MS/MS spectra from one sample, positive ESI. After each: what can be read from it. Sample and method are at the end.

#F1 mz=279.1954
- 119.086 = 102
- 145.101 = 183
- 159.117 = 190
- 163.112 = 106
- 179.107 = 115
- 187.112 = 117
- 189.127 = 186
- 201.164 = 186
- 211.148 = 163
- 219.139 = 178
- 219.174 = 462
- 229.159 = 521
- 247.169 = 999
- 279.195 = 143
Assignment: The ion is C17H27O3+. Eluted at 616 s.

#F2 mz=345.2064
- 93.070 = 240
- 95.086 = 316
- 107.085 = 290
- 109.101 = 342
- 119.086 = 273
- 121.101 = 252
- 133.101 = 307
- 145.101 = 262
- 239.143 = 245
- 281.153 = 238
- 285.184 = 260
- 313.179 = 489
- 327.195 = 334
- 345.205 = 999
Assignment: The ion is C21H29O4+. Eluted at 599 s.

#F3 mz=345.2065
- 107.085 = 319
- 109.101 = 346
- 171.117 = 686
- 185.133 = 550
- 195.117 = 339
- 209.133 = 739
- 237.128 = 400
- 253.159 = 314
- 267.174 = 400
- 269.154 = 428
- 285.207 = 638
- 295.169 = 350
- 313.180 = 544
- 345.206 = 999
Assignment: The ion is C21H29O4+. Eluted at 622 s.

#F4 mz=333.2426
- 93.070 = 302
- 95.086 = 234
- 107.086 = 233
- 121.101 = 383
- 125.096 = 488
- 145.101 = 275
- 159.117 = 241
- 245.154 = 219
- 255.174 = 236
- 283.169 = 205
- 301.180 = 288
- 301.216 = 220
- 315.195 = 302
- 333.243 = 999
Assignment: The ion is C21H33O3+. Eluted at 608 s.

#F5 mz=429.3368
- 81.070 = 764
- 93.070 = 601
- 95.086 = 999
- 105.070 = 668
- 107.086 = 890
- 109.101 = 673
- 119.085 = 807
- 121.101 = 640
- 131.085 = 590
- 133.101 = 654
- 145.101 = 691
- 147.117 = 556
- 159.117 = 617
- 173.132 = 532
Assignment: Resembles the [M+H]+ spectrum of Orbifomitellic acid (CC(C)=CCCC(C)C1CCC2(C)C3=C(CCC12C)C1(C)CCC(O)C(C)(C(=O)O)C1CC3=O, m/z 471.3469); the precursor differs by -C2H2O. So [M+H]+ of C28H44O3. Treat the relationship as a lead only. Eluted at 606 s.

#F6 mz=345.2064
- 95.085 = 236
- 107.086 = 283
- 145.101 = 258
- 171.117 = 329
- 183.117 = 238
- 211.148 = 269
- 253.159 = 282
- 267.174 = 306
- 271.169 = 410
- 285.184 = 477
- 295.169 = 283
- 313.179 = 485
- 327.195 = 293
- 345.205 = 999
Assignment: The ion is C21H29O4+. Eluted at 613 s.

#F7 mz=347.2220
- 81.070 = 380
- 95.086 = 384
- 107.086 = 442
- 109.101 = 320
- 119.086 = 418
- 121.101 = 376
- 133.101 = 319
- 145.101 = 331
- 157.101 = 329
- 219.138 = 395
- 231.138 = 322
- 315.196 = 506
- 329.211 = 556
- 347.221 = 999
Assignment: The ion is C21H31O4+. Eluted at 603 s.

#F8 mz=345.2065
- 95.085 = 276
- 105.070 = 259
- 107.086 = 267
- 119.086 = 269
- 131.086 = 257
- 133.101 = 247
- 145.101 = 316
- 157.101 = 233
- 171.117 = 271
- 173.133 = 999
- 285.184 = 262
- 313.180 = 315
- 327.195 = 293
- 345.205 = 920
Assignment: The ion is C21H29O4+. Eluted at 607 s.

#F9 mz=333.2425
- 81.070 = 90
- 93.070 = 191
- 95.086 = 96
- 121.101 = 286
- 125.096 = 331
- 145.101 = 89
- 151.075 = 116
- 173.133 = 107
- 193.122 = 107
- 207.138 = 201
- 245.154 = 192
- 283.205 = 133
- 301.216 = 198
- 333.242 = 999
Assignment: The ion is C21H33O3+. Eluted at 620 s.

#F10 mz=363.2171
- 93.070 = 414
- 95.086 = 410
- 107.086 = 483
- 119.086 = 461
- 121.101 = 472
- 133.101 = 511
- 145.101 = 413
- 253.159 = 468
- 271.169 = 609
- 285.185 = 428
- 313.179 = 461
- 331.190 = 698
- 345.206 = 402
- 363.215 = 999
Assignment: The ion is C21H31O5+. Eluted at 598 s.

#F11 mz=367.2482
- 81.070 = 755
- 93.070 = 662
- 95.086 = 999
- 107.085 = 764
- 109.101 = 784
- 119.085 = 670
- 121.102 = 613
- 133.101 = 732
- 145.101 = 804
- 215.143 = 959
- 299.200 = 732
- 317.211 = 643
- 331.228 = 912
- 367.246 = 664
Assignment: C21H35O5+; most likely C21H34O5 as [M+H]+. No structure assigned. Eluted at 617 s.

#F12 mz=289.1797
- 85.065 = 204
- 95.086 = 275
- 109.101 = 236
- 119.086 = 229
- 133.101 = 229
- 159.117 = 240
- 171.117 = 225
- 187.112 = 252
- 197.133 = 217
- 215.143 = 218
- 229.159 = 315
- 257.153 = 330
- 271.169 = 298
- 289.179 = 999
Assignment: The ion is C18H25O3+. Eluted at 603 s.

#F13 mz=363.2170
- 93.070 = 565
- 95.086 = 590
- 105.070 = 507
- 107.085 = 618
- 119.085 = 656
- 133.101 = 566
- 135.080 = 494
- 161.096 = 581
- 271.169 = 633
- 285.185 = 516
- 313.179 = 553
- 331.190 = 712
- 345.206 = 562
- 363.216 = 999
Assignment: The ion is C21H31O5+. Eluted at 604 s.

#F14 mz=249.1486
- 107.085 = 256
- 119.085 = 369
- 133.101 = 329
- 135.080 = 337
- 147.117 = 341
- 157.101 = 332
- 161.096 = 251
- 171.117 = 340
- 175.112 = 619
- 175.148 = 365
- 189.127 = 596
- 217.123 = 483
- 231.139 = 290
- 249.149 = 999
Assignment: The ion is C15H21O3+. Eluted at 602 s.

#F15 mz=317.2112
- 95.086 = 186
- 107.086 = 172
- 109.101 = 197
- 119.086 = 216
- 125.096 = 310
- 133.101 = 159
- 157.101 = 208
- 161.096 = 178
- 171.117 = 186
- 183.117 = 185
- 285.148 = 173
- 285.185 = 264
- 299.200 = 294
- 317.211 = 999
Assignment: The ion is C20H29O3+. Eluted at 609 s.

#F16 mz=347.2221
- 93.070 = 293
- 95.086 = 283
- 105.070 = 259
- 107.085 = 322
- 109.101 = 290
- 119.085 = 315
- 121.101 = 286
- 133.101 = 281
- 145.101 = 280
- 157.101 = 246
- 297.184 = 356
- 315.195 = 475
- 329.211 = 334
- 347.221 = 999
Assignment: The ion is C21H31O4+. Eluted at 612 s.

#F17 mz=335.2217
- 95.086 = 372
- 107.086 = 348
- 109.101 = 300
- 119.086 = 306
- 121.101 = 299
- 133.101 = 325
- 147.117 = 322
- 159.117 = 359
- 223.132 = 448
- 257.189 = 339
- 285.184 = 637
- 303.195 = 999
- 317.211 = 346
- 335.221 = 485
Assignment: The ion is C20H31O4+. Eluted at 617 s.

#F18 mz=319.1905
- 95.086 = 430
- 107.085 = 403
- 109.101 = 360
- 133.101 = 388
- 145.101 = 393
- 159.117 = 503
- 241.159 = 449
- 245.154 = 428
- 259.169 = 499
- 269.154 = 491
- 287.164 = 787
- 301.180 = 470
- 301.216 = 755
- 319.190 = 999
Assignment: The ion is C19H27O4+. Eluted at 597 s.

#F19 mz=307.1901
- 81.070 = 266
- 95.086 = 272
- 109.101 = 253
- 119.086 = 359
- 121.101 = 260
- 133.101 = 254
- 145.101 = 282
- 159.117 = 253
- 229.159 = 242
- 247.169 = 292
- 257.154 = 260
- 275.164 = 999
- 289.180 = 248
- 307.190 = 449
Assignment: The ion is C18H27O4+. Eluted at 602 s.

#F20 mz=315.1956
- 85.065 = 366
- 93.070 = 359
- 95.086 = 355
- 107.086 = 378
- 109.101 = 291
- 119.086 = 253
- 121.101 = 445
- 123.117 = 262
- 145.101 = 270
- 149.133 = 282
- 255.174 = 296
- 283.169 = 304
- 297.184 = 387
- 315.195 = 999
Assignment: The ion is C20H27O3+. Eluted at 603 s.

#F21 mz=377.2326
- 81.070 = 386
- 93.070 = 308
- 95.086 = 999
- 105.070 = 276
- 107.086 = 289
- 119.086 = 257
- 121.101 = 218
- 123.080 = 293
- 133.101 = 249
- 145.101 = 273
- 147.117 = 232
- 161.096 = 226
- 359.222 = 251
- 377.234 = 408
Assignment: The ion is C22H33O5+. Eluted at 609 s.

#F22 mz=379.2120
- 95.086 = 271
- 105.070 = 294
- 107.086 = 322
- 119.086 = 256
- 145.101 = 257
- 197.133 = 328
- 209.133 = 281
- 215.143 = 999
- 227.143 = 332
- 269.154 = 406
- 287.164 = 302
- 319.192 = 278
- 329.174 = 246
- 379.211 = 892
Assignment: The ion is C21H31O6+. Eluted at 601 s.

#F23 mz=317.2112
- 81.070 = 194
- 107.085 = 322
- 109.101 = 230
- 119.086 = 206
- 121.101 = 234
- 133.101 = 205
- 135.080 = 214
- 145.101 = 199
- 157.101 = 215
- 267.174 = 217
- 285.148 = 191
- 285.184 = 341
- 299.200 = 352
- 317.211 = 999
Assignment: The ion is C20H29O3+. Eluted at 621 s.

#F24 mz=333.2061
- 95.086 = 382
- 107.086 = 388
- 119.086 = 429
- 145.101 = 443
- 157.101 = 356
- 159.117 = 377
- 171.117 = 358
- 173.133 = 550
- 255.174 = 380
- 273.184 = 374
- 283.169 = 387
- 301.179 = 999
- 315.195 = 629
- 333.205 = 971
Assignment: The ion is C20H29O4+. Eluted at 605 s.

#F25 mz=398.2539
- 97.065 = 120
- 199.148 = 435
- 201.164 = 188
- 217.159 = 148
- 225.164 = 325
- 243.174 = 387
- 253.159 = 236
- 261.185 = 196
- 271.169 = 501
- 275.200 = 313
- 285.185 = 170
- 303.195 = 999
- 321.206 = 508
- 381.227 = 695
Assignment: C21H36NO6+; most likely C21H32O6 as [M+NH4]+. No structure assigned. Eluted at 604 s.

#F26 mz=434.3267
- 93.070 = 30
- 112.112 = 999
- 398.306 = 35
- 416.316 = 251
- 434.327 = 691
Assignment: The ion is C26H44NO4+. Likely class: Steroids and steroid derivatives. Eluted at 602 s.

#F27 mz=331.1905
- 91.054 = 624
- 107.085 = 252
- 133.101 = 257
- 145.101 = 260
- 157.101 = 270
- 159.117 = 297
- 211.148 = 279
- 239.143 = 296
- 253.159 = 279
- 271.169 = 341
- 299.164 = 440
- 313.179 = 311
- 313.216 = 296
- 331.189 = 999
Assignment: The ion is C20H27O4+. Eluted at 602 s.

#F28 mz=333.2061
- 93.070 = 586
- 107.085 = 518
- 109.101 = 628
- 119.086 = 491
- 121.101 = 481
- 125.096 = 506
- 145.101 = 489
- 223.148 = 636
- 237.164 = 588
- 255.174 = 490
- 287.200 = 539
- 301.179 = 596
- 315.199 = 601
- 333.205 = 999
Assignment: The ion is C20H29O4+. Eluted at 611 s.

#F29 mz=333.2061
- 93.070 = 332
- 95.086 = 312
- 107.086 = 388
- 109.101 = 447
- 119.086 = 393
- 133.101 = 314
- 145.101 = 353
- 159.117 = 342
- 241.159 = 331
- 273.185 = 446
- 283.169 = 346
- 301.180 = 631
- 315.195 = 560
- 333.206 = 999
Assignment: The ion is C20H29O4+. Eluted at 618 s.

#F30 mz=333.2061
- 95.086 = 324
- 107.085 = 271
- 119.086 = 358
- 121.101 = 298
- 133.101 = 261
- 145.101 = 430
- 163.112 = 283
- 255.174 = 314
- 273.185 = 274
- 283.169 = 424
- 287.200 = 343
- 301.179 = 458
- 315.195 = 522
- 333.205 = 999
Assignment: The ion is C20H29O4+. Eluted at 599 s.

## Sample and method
Source given for the study: environmental samples
Instrument: Q Exactive
Method: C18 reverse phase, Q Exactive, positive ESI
Extract: solid phase extraction (PPL), methanol
Material: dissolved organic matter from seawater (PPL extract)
Title: Lab ETNP 2017 and 2018
Keywords: DOM, marine metabolomes
Repository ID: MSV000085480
